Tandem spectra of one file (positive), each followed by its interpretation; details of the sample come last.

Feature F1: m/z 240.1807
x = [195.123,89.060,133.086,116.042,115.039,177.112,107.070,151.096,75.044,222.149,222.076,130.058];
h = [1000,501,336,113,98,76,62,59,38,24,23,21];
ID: Ion C10H26NO5+, likely [M+NH4]+ of C10H22O5; structure open. Class: Organooxygen compounds. Elutes at 1.7 min.
Structure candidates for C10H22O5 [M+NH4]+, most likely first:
3,6,9,12-Tetraoxatetradecan-1-ol, CCOCCOCCOCCOCCO: 43%
not listed: 57%
Peaks:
195.123: C8H19O5+ (C2H7N lost)
177.112: C8H17O4+ (C2H9NO lost)
151.096: C6H15O4+ (C4H11NO lost)
115.039: C5H7O3+
107.070: C4H11O3+
89.060: C4H9O2+

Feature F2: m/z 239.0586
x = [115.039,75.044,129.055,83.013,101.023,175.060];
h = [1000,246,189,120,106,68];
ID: Ion formula probably C8H15O6S+. Elutes at 1.7 min.
Peaks:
175.060: C7H11O5+ (CH4OS lost)
129.055: C6H9O3+
115.039: C5H7O3+
101.023: C4H5O3+
83.013: C4H3O2+
75.044: C3H7O2+

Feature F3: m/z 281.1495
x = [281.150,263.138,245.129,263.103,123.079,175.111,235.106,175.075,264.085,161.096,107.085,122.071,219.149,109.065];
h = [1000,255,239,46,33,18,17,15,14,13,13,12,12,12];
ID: Composition C14H21N2O4+; not identified further. Elutes at 1.7 min.
Peaks:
281.150: precursor
263.138: C14H19N2O3+ (H2O lost)
245.129: C14H17N2O2+ (2 H2O lost)
219.149: C13H19N2O+ (CH2O3 lost)
175.111: C12H15O+
175.075: C11H11O2+
161.096: C11H13O+
109.065: C7H9O+
107.085: C8H11+

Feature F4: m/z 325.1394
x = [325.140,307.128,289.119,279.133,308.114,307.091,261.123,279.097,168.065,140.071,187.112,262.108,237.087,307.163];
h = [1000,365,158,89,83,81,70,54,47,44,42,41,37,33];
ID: Composition C15H21N2O6+; not identified further. Elutes at 1.8 min.
Peaks:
325.140: precursor
308.114: C15H18NO6+ (NH3 lost)
307.128: C15H19N2O5+ (H2O lost)
289.119: C15H17N2O4+ (2 H2O lost)
279.133: C14H19N2O4+ (CH2O2 lost)
262.108: C14H16NO4+ (CH5NO2 lost)
261.123: C14H17N2O3+ (CH2O2 + H2O lost)
237.087: C11H13N2O4+ (C4H8O2 lost)
187.112: C13H15O+
168.065: C8H10NO3+
140.071: C7H10NO2+

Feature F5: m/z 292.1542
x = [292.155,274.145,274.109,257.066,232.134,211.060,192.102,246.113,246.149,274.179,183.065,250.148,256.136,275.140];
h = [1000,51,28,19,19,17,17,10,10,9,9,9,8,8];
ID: Composition C16H22NO4+; not identified further. Elutes at 1.8 min.
Peaks:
292.155: precursor
274.145: C16H20NO3+ (H2O lost)
246.149: C15H20NO2+ (CH2O2 lost)
246.113: C14H16NO3+ (C2H6O lost)
232.134: C14H18NO2+ (C2H4O2 lost)
192.102: C11H14NO2+
183.065: C9H11O4+

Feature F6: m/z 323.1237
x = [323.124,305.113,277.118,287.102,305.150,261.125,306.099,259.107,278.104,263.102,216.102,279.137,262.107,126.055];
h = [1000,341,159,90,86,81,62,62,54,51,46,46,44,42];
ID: Composition C15H19N2O6+; not identified further. Elutes at 1.8 min.
Peaks:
323.124: precursor
306.099: C15H16NO6+ (NH3 lost)
305.113: C15H17N2O5+ (H2O lost)
287.102: C15H15N2O4+ (2 H2O lost)
277.118: C14H17N2O4+ (CH2O2 lost)
262.107: C14H16NO4+ (CH3NO2 lost)
216.102: C13H14NO2+
126.055: C6H8NO2+

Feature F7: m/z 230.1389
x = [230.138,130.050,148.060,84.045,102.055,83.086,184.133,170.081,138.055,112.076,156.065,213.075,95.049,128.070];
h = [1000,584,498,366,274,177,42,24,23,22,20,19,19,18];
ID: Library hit: O=C(O)CCC(NC1CCCCC1)C(=O)O; C11H19NO4; [M+H]+. Elutes at 1.8 min.
Peaks:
230.138: precursor
184.133: C10H18NO2+ (CH2O2 lost)
148.060: C5H10NO4+ (*NC(CCC(=O)O)C(=O)O)
130.050: C5H8NO3+
102.055: C4H8NO2+
84.045: C4H6NO+
83.086: C6H11+ (*C1CCCCC1)

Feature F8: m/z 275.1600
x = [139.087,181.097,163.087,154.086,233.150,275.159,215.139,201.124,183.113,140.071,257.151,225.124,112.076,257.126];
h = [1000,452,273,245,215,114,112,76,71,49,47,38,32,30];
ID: Composition C12H23N2O5+; not identified further. Elutes at 1.8 min.
Peaks:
275.159: precursor
233.150: C10H21N2O4+ (C2H2O lost)
215.139: C10H19N2O3+ (C2H4O2 lost)
201.124: C9H17N2O3+ (C3H6O2 lost)
183.113: C9H15N2O2+ (C3H8O3 lost)
181.097: C9H13N2O2+ (C3H10O3 lost)
163.087: C9H11N2O+
154.086: C8H12NO2+
140.071: C7H10NO2+
139.087: C7H11N2O+

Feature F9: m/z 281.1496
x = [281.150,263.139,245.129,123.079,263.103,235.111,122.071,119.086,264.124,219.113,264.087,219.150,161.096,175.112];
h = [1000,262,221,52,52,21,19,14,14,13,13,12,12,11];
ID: Composition C14H21N2O4+; not identified further. Elutes at 1.8 min.
Structure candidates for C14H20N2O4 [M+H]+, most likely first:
NCCCC(NC(Cc1ccccc1)C(=O)O)C(=O)O: 14%
2,5-bis(propylamino)terephthalic acid, CCCNc1cc(C(=O)O)c(NCCC)cc1C(=O)O: 9%
not listed: 77%
Peaks:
281.150: precursor
264.124: C14H18NO4+ (NH3 lost)
263.139: C14H19N2O3+ (H2O lost)
245.129: C14H17N2O2+ (2 H2O lost)
219.150: C13H19N2O+ (CH2O3 lost)
219.113: C12H15N2O2+ (C2H6O2 lost)
175.112: C12H15O+
161.096: C11H13O+
119.086: C9H11+

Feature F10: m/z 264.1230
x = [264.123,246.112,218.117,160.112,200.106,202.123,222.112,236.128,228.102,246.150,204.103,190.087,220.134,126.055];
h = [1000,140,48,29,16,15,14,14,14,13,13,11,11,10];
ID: Composition C14H18NO4+; not identified further. Elutes at 1.9 min.
Peaks:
264.123: precursor
246.112: C14H16NO3+ (H2O lost)
236.128: C13H18NO3+ (CO lost)
228.102: C14H14NO2+ (2 H2O lost)
222.112: C12H16NO3+ (C2H2O lost)
220.134: C13H18NO2+ (CO2 lost)
218.117: C13H16NO2+ (CH2O2 lost)
204.103: C12H14NO2+ (C2H4O2 lost)
202.123: C13H16NO+ (CH2O3 lost)
200.106: C13H14NO+ (CH2O2 + H2O lost)
190.087: C11H12NO2+ (C3H6O2 lost)
160.112: C11H14N+
126.055: C6H8NO2+

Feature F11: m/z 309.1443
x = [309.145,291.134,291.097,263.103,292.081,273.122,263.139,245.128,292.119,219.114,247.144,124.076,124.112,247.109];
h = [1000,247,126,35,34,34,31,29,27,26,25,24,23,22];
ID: Composition C15H21N2O5+; not identified further. Elutes at 1.9 min.
Peaks:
309.145: precursor
292.119: C15H18NO5+ (NH3 lost)
291.134: C15H19N2O4+ (H2O lost)
263.139: C14H19N2O3+ (CH2O2 lost)
263.103: C13H15N2O4+ (C2H6O lost)
247.144: C14H19N2O2+ (CH2O3 lost)
247.109: C13H15N2O3+ (C2H6O2 lost)
219.114: C12H15N2O2+ (C3H6O3 lost)
124.112: C8H14N+
124.076: C7H10NO+

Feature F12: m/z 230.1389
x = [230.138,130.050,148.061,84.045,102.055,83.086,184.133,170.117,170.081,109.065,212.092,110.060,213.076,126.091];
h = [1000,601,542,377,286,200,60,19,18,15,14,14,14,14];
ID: [M+H]+ of C11H19NO4; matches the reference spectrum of O=C(O)CCC(NC1CCCCC1)C(=O)O. Isomers are not excluded. Elutes at 1.9 min.
Peaks:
230.138: precursor
184.133: C10H18NO2+ (CH2O2 lost)
148.061: C5H10NO4+ (*NC(CCC(=O)O)C(=O)O)
130.050: C5H8NO3+
102.055: C4H8NO2+
84.045: C4H6NO+
83.086: C6H11+ (*C1CCCCC1)

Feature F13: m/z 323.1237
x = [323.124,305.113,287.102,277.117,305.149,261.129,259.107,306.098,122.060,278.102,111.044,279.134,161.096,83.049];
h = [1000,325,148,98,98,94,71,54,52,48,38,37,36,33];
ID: Composition C15H19N2O6+; not identified further. Elutes at 1.9 min.
Peaks:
323.124: precursor
306.098: C15H16NO6+ (NH3 lost)
305.113: C15H17N2O5+ (H2O lost)
287.102: C15H15N2O4+ (2 H2O lost)
279.134: C14H19N2O4+ (CO2 lost)
278.102: C14H16NO5+ (CH3NO lost)
277.117: C14H17N2O4+ (CH2O2 lost)
161.096: C11H13O+
122.060: C7H8NO+
111.044: C6H7O2+
83.049: C5H7O+

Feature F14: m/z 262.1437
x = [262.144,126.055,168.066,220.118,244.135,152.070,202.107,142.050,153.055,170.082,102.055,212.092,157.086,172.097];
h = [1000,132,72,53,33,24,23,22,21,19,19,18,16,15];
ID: Composition C15H20NO3+; not identified further. Elutes at 1.9 min.
Peaks:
262.144: precursor
172.097: C8H14NO3+ (C7H6 lost)
170.082: C8H12NO3+ (C7H8 lost)
168.066: C8H10NO3+ (C7H10 lost)
157.086: C8H13O3+
153.055: C8H9O3+
152.070: C8H10NO2+
142.050: C6H8NO3+
126.055: C6H8NO2+
102.055: C4H8NO2+

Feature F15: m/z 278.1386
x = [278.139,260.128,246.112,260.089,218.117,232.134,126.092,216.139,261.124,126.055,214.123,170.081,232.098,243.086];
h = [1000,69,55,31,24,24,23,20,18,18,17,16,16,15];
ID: Composition C15H20NO4+; not identified further. Elutes at 1.9 min.
Peaks:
278.139: precursor
260.128: C15H18NO3+ (H2O lost)
246.112: C14H16NO3+ (CH4O lost)
232.134: C14H18NO2+ (CH2O2 lost)
218.117: C13H16NO2+ (C2H4O2 lost)
216.139: C14H18NO+ (CH2O3 lost)
214.123: C14H16NO+ (CH2O2 + H2O lost)
170.081: C8H12NO3+
126.092: C7H12NO+
126.055: C6H8NO2+

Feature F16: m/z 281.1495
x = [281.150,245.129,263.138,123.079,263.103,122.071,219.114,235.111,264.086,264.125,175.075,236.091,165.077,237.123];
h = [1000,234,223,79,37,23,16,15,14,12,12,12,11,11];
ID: Composition C14H21N2O4+; not identified further. Elutes at 1.9 min.
Peaks:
281.150: precursor
263.138: C14H19N2O3+ (H2O lost)
245.129: C14H17N2O2+ (2 H2O lost)
237.123: C12H17N2O3+ (C2H4O lost)
236.091: C12H14NO4+ (C2H7N lost)
219.114: C12H15N2O2+ (C2H6O2 lost)
175.075: C11H11O2+

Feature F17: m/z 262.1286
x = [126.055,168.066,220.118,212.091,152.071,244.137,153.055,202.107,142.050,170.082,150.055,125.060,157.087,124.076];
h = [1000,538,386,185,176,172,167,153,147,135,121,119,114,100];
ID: Composition C11H20NO6+; not identified further. Elutes at 2.0 min.
Peaks:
220.118: C9H18NO5+ (C2H2O lost)
212.091: C10H14NO4+ (CH6O2 lost)
202.107: C9H16NO4+ (C2H4O2 lost)
170.082: C8H12NO3+ (C3H8O3 lost)
168.066: C8H10NO3+ (C3H10O3 lost)
157.087: C8H13O3+
153.055: C8H9O3+
152.071: C8H10NO2+
150.055: C8H8NO2+
142.050: C6H8NO3+
126.055: C6H8NO2+
125.060: C7H9O2+
124.076: C7H10NO+

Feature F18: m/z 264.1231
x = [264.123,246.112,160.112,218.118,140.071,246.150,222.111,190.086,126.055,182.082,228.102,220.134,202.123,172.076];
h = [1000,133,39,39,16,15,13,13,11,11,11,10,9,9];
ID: Composition C14H18NO4+; not identified further. Elutes at 2.0 min.
Peaks:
264.123: precursor
246.112: C14H16NO3+ (H2O lost)
228.102: C14H14NO2+ (2 H2O lost)
220.134: C13H18NO2+ (CO2 lost)
218.118: C13H16NO2+ (CH2O2 lost)
202.123: C13H16NO+ (CH2O3 lost)
190.086: C11H12NO2+ (C3H6O2 lost)
182.082: C9H12NO3+ (C5H6O lost)
172.076: C11H10NO+ (C3H8O3 lost)
160.112: C11H14N+
140.071: C7H10NO2+
126.055: C6H8NO2+

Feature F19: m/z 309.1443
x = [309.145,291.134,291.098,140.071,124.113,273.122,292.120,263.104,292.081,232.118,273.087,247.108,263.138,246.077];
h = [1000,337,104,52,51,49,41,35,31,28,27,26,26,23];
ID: Composition C15H21N2O5+; not identified further. Elutes at 2.0 min.
Peaks:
309.145: precursor
291.134: C15H19N2O4+ (H2O lost)
263.138: C14H19N2O3+ (CH2O2 lost)
263.104: C13H15N2O4+ (C2H6O lost)
247.108: C13H15N2O3+ (C2H6O2 lost)
246.077: C13H12NO4+ (C2H9NO lost)
232.118: C10H18NO5+ (C5H3N lost)
140.071: C7H10NO2+
124.113: C8H14N+

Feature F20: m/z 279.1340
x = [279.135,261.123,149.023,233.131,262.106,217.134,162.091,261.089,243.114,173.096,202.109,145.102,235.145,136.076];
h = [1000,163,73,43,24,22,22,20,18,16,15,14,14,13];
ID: Composition C14H19N2O4+; not identified further. Elutes at 2.0 min.
Peaks:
279.135: precursor
261.123: C14H17N2O3+ (H2O lost)
243.114: C14H15N2O2+ (2 H2O lost)
217.134: C13H17N2O+ (CH2O3 lost)
173.096: C12H13O+
162.091: C10H12NO+
149.023: C8H5O3+
145.102: C11H13+
136.076: C8H10NO+

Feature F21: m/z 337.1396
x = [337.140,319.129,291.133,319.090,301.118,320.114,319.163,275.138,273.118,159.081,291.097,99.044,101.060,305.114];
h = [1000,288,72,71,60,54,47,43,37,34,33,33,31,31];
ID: Ion formula probably C16H21N2O6+. Elutes at 2.0 min.
Peaks:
337.140: precursor
320.114: C16H18NO6+ (NH3 lost)
319.129: C16H19N2O5+ (H2O lost)
305.114: C15H17N2O5+ (CH4O lost)
301.118: C16H17N2O4+ (2 H2O lost)
291.133: C15H19N2O4+ (CH2O2 lost)
291.097: C14H15N2O5+ (C2H6O lost)
275.138: C15H19N2O3+ (CH2O3 lost)
159.081: C11H11O+
101.060: C5H9O2+
99.044: C5H7O2+

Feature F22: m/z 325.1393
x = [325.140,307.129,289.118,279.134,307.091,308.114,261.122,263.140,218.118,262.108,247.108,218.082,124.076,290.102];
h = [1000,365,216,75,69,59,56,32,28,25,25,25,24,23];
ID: Composition C15H21N2O6+; not identified further. Elutes at 2.0 min.
Peaks:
325.140: precursor
308.114: C15H18NO6+ (NH3 lost)
307.129: C15H19N2O5+ (H2O lost)
290.102: C15H16NO5+ (H2O + NH3 lost)
289.118: C15H17N2O4+ (2 H2O lost)
279.134: C14H19N2O4+ (CH2O2 lost)
263.140: C14H19N2O3+ (CH2O3 lost)
262.108: C14H16NO4+ (CH5NO2 lost)
247.108: C13H15N2O3+ (C2H6O3 lost)
218.118: C13H16NO2+
218.082: C12H12NO3+
124.076: C7H10NO+

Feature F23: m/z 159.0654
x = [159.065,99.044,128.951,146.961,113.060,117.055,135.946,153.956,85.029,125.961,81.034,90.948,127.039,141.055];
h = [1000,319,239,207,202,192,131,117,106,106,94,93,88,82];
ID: Composition C7H11O4+; not identified further. May be an in-source fragment. Elutes at 2.0 min.
Peaks:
159.065: precursor
141.055: C7H9O3+ (H2O lost)
127.039: C6H7O3+ (CH4O lost)
117.055: C5H9O3+ (C2H2O lost)
113.060: C6H9O2+ (CH2O2 lost)
99.044: C5H7O2+ (C2H4O2 lost)
85.029: C4H5O2+ (C3H6O2 lost)
81.034: C5H5O+ (C2H6O3 lost)

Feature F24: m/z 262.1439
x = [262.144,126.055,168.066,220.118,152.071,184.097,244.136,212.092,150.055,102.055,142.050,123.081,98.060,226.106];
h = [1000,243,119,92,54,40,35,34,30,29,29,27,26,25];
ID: Composition C15H20NO3+; not identified further. Elutes at 2.0 min.
Peaks:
262.144: precursor
184.097: C9H14NO3+ (C6H6 lost)
168.066: C8H10NO3+ (C7H10 lost)
152.071: C8H10NO2+
150.055: C8H8NO2+
142.050: C6H8NO3+
126.055: C6H8NO2+
123.081: C8H11O+
102.055: C4H8NO2+
98.060: C5H8NO+

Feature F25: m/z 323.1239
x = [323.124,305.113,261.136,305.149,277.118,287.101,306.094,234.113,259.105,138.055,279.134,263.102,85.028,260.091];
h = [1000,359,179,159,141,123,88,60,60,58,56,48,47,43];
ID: Composition C15H19N2O6+; not identified further. Elutes at 2.0 min.
Peaks:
323.124: precursor
305.113: C15H17N2O5+ (H2O lost)
279.134: C14H19N2O4+ (CO2 lost)
277.118: C14H17N2O4+ (CH2O2 lost)
263.102: C13H15N2O4+ (C2H4O2 lost)
260.091: C14H14NO4+ (CH5NO2 lost)
259.105: C11H17NO6+•
234.113: C13H16NO3+ (C2H3NO3 lost)
138.055: C7H8NO2+
85.028: C4H5O2+

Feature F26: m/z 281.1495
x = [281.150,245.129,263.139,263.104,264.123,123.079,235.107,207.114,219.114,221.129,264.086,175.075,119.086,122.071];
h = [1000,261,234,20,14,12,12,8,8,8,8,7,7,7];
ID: Composition C14H21N2O4+; not identified further. Elutes at 2.0 min.
Structure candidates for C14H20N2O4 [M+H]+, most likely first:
NCCCC(NC(Cc1ccccc1)C(=O)O)C(=O)O: 14%
2,5-bis(propylamino)terephthalic acid, CCCNc1cc(C(=O)O)c(NCCC)cc1C(=O)O: 9%
not listed: 77%
Peaks:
281.150: precursor
264.123: C14H18NO4+ (NH3 lost)
263.139: C14H19N2O3+ (H2O lost)
245.129: C14H17N2O2+ (2 H2O lost)
235.107: C12H15N2O3+ (C2H6O lost)

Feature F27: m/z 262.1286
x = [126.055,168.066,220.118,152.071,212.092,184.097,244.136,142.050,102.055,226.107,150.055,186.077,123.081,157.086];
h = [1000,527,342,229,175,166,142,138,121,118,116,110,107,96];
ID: Composition C11H20NO6+; not identified further. Elutes at 2.0 min.
Peaks:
226.107: C11H16NO4+ (2 H2O lost)
220.118: C9H18NO5+ (C2H2O lost)
212.092: C10H14NO4+ (CH6O2 lost)
186.077: C8H12NO4+ (C3H8O2 lost)
184.097: C9H14NO3+ (C2H6O3 lost)
168.066: C8H10NO3+ (C3H10O3 lost)
157.086: C8H13O3+
152.071: C8H10NO2+
150.055: C8H8NO2+
142.050: C6H8NO3+
126.055: C6H8NO2+
123.081: C8H11O+
102.055: C4H8NO2+

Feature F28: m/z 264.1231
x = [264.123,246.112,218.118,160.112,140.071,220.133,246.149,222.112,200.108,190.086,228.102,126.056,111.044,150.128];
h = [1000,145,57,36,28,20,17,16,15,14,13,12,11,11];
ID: Composition C14H18NO4+; not identified further. Elutes at 2.1 min.
Peaks:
264.123: precursor
246.112: C14H16NO3+ (H2O lost)
228.102: C14H14NO2+ (2 H2O lost)
222.112: C12H16NO3+ (C2H2O lost)
220.133: C13H18NO2+ (CO2 lost)
218.118: C13H16NO2+ (CH2O2 lost)
200.108: C13H14NO+ (CH2O2 + H2O lost)
190.086: C11H12NO2+ (C3H6O2 lost)
160.112: C11H14N+
150.128: C10H16N+
140.071: C7H10NO2+
126.056: C6H8NO2+
111.044: C6H7O2+

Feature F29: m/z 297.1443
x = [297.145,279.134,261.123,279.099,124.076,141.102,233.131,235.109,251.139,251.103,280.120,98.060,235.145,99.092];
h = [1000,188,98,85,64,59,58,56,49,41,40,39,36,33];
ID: Composition C14H21N2O5+; not identified further. Elutes at 2.1 min.
Peaks:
297.145: precursor
279.134: C14H19N2O4+ (H2O lost)
261.123: C14H17N2O3+ (2 H2O lost)
251.139: C13H19N2O3+ (CH2O2 lost)
251.103: C12H15N2O4+ (C2H6O lost)
235.145: C13H19N2O2+ (CH2O3 lost)
141.102: C7H13N2O+
124.076: C7H10NO+
99.092: C5H11N2+
98.060: C5H8NO+

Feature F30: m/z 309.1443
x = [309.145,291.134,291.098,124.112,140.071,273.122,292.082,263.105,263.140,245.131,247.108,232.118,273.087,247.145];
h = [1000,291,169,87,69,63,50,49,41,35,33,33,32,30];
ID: Composition C15H21N2O5+; not identified further. Elutes at 2.1 min.
Peaks:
309.145: precursor
291.134: C15H19N2O4+ (H2O lost)
263.140: C14H19N2O3+ (CH2O2 lost)
247.145: C14H19N2O2+ (CH2O3 lost)
247.108: C13H15N2O3+ (C2H6O2 lost)
232.118: C10H18NO5+ (C5H3N lost)
140.071: C7H10NO2+
124.112: C8H14N+

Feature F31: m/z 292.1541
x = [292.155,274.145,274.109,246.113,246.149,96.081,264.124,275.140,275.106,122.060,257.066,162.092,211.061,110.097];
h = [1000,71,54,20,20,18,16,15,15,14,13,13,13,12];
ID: Composition C16H22NO4+; not identified further. Elutes at 2.1 min.
Peaks:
292.155: precursor
274.145: C16H20NO3+ (H2O lost)
264.124: C14H18NO4+ (C2H4 lost)
246.149: C15H20NO2+ (CH2O2 lost)
246.113: C14H16NO3+ (C2H6O lost)
162.092: C10H12NO+
122.060: C7H8NO+
110.097: C7H12N+
96.081: C6H10N+

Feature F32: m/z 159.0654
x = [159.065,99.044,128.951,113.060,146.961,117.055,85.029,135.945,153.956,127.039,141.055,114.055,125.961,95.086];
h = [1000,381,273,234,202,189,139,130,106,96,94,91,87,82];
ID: Composition C7H11O4+; not identified further. May be an in-source fragment. Elutes at 2.1 min.
Peaks:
159.065: precursor
141.055: C7H9O3+ (H2O lost)
127.039: C6H7O3+ (CH4O lost)
117.055: C5H9O3+ (C2H2O lost)
113.060: C6H9O2+ (CH2O2 lost)
99.044: C5H7O2+ (C2H4O2 lost)
85.029: C4H5O2+ (C3H6O2 lost)

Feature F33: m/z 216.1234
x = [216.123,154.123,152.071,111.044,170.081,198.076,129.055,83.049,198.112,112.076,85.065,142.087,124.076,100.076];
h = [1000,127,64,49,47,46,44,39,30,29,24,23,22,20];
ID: Ion C10H18NO4+, likely [M+H]+ of C10H17NO4; structure open. Elutes at 2.1 min.
Peaks:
216.123: precursor
198.112: C10H16NO3+ (H2O lost)
170.081: C8H12NO3+ (C2H6O lost)
154.123: C9H16NO+ (CH2O3 lost)
152.071: C8H10NO2+ (C2H8O2 lost)
142.087: C7H12NO2+ (C3H6O2 lost)
129.055: C6H9O3+ (C4H9NO lost)
124.076: C7H10NO+ (C3H8O3 lost)
112.076: C6H10NO+
111.044: C6H7O2+
100.076: C5H10NO+
85.065: C5H9O+
83.049: C5H7O+

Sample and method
Species named by the depositors: Coral reef
Material: seawater exudate (dissolved organic matter)
Setting: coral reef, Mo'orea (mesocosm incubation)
Study: IIN - Coral Reef Metabolites Moorea
Tags: GNPS, iin, coral reef, Moorea
